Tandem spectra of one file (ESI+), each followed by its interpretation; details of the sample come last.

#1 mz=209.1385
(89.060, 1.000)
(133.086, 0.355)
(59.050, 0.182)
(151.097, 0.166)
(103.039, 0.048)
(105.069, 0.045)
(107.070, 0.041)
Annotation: Composition C9H21O5+; not identified further. Class: Organooxygen compounds. tR 4.5 min. Collision energy 30.

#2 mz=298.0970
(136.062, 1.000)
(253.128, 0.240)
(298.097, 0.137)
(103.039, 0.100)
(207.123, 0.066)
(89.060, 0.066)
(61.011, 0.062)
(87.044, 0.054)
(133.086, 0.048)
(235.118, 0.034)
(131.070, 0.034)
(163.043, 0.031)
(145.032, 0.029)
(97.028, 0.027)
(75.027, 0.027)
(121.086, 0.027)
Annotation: Tentative: 5'-methylthioadenosine (C11H15N5O3S, [M+H]+), CSCC1OC(n2cnc3c(N)ncnc32)C(O)C1O, or a close isomer. tR 4.5 min. Collision energy 30.

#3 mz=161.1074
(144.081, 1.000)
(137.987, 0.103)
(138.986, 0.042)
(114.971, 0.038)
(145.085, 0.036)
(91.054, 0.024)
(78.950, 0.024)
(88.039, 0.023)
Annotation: Ion C10H13N2+, likely [M+H]+ of C10H12N2; structure open. tR 5.0 min. Collision energy 30.
Possible structures for C10H12N2 [M+H]+ (probability): 0.47 Tryptamine, NCCc1c[nH]c2ccccc12; 0.53 something else

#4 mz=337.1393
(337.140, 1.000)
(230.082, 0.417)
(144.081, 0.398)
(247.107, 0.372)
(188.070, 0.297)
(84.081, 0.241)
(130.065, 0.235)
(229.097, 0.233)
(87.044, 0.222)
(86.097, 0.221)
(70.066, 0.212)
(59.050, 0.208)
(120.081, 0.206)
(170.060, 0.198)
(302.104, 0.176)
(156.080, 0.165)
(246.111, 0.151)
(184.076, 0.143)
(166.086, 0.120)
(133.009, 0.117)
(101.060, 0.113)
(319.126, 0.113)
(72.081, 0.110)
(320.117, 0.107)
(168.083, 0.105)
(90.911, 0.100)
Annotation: Formula only (level 4): C16H20N2O6, [M+H]+. tR 4.8 min. Collision energy 30.

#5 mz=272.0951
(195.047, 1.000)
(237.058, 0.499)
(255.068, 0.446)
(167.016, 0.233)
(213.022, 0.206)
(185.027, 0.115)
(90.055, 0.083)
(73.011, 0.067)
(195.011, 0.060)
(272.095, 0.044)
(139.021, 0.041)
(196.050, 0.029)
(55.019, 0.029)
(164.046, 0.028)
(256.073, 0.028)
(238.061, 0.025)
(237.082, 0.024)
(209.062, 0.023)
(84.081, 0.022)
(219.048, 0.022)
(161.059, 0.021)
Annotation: Best ion formula, uncertain: C12H18NO4S+. tR 5.0 min. Collision energy 30.

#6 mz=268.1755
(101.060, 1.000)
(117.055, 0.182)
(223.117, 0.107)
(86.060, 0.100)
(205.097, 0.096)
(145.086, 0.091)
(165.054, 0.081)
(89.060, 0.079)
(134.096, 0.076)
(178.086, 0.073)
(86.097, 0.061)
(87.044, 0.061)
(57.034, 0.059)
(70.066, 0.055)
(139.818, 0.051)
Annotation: Ion C11H26NO6+, likely [M+NH4]+ of C11H22O6; structure open. tR 5.0 min. Collision energy 30.
Possible structures for C11H22O6 [M+NH4]+ (probability): 0.46 2-[2-[2-(2-hydroxyethoxy)ethoxy]ethoxy]ethyl propanoate, CCC(=O)OCCOCCOCCOCCO; 0.54 something else

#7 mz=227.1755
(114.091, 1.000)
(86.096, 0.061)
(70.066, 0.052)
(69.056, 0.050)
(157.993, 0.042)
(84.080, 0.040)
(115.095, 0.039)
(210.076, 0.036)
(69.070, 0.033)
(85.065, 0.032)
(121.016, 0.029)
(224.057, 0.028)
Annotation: Composition C12H23N2O2+; not identified further. tR 4.9 min. Collision energy 30.

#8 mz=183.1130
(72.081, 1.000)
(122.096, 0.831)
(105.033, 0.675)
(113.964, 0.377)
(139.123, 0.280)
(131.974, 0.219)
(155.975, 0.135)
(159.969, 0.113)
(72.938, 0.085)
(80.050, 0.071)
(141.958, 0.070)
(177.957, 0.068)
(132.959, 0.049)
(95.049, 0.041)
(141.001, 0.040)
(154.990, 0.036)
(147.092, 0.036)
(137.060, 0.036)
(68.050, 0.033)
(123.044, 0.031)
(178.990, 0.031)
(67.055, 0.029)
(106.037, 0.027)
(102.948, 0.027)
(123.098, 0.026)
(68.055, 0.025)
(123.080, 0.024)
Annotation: Composition C9H15N2O2+; not identified further. Another ion of the same compound would help confirm this. tR 4.6 min. Collision energy 30.

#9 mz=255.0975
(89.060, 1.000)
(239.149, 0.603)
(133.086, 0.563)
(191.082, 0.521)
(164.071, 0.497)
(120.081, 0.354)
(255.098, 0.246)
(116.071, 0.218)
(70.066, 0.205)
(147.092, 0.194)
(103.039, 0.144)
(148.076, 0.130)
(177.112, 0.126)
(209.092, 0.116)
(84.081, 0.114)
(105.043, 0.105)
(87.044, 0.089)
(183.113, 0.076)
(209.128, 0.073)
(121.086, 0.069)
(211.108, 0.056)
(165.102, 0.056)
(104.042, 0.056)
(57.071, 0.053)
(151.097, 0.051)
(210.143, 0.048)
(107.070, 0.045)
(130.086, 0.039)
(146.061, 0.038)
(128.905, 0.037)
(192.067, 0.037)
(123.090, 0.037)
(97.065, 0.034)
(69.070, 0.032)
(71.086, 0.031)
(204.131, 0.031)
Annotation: Composition C11H15N2O5+; not identified further. Class: Carboxylic acids and derivatives. tR 4.5 min. Collision energy 30.

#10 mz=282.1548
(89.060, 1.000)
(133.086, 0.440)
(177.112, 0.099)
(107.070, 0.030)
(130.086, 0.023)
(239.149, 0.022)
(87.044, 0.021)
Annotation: Composition C11H24NO7+; not identified further. tR 5.0 min. Collision energy 30.

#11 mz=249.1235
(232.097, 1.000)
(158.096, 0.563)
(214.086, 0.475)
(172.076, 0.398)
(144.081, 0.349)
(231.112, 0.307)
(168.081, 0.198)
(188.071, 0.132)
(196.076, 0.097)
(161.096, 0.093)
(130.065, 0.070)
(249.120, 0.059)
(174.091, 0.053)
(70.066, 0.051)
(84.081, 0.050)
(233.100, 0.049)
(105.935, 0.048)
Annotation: Ion C13H17N2O3+, likely [M+H]+ of C13H16N2O3; structure open. tR 4.7 min. Collision energy 30.
Possible structures for C13H16N2O3 [M+H]+ (probability): 0.19 2-amino-3-[2-(2-hydroxyethyl)-1H-indol-3-yl]propanoic acid, NC(Cc1c(CCO)[nH]c2ccccc12)C(=O)O; 0.03 NC(CC12OCCC1Nc1ccccc12)C(=O)O; 0.03 NC(CC12CCOC1Nc1ccccc12)C(=O)O; 0.75 something else

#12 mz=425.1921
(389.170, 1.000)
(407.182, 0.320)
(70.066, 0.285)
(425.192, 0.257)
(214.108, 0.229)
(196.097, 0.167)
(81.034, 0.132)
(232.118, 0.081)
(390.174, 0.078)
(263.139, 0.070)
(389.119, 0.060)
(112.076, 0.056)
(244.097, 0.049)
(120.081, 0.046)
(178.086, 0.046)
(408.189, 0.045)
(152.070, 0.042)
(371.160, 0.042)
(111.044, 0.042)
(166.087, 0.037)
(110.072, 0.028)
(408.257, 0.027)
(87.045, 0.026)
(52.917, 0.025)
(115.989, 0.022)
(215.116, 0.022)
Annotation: Ion C20H29N2O8+, likely [M+H]+ of C20H28N2O8; structure open. tR 4.7 min. Collision energy 30.
Possible structures for C20H28N2O8 [M+H]+ (probability): 0.10 O=C(O)C(Cc1ccccc1)NC(=O)C1CCCN1CC(=O)C(O)C(O)C(O)CO (in silico); 0.09 O=C(O)C(Cc1ccccc1)NC(=O)C1CCCN1CC1(O)OC(CO)C(O)C1O (in silico); 0.81 something else

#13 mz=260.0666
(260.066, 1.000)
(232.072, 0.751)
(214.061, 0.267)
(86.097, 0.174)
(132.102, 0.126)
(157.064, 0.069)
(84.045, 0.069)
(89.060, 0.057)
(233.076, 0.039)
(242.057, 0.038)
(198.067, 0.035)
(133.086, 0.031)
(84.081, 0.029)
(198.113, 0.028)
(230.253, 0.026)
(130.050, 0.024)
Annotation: C12H10N3O4+ fits the precursor and fragments; [M+H]+ of C12H9N3O4. Structure not assigned. tR 4.7 min. Collision energy 30.

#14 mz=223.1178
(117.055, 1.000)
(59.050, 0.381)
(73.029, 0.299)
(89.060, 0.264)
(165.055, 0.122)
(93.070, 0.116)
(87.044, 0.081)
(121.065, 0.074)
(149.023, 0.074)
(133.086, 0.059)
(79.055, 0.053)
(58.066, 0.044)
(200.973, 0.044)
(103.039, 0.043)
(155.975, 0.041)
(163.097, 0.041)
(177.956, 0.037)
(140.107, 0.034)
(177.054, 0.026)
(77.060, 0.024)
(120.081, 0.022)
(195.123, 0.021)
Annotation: Ion C9H19O6+, likely [M+H]+ of C9H18O6; structure open. tR 4.9 min. Collision energy 30.
Possible structures for C9H18O6 [M+H]+ (probability): 0.09 methyl 2-[2-[2-(2-hydroxyethoxy)ethoxy]ethoxy]acetate, COC(=O)COCCOCCOCCO; 0.04 2-[2-(2-hydroxyethoxy)ethoxy]ethyl 2-methoxyacetate, COCC(=O)OCCOCCOCCO; 0.87 something else

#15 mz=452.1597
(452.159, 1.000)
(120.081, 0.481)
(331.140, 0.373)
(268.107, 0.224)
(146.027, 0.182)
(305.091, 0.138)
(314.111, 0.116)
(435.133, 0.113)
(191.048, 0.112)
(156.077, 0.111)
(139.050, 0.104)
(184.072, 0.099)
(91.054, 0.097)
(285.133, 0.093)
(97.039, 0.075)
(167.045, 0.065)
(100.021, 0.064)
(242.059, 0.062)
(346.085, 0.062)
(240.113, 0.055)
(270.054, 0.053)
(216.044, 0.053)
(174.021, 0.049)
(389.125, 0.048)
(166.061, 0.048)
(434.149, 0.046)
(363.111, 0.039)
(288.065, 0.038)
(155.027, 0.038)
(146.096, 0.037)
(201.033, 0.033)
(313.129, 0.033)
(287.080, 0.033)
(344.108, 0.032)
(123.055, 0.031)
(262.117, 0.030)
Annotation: Composition C19H26N5O6S+; not identified further. tR 4.8 min. Collision energy 30.

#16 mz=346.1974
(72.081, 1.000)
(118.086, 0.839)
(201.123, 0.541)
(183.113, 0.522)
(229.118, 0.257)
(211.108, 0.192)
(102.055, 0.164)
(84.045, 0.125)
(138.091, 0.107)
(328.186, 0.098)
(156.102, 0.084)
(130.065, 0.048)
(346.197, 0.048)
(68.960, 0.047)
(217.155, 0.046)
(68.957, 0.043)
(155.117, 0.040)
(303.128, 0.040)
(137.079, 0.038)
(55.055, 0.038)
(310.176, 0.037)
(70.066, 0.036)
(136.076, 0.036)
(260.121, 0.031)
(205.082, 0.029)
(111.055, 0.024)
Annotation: Ion C15H28N3O6+, likely [M+H]+ of C15H27N3O6; structure open. tR 4.4 min. Collision energy 30.
Possible structures for C15H27N3O6 [M+H]+ (probability): 0.49 Glu-Val-Val, CC(C)C(NC(=O)C(NC(=O)C(N)CCC(=O)O)C(C)C)C(=O)O; 0.06 Val-Glu-Val, CC(C)C(N)C(=O)NC(CCC(=O)O)C(=O)NC(C(=O)O)C(C)C; 0.45 something else

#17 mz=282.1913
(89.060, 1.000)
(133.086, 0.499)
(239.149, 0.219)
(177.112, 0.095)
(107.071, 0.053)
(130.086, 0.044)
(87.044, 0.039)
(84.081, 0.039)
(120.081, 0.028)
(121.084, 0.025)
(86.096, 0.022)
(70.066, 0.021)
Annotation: Composition C12H28NO6+; not identified further. tR 4.5 min. Collision energy 30.

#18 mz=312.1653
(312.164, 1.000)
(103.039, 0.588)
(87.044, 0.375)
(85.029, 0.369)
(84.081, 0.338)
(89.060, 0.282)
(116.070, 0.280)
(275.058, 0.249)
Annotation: Formula only (level 4): ion C12H26NO8+; adduct uncertain. tR 4.6 min. Collision energy 30.

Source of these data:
Mass spectrometer: Thermo Scientific Q Exactive Plus
MassIVE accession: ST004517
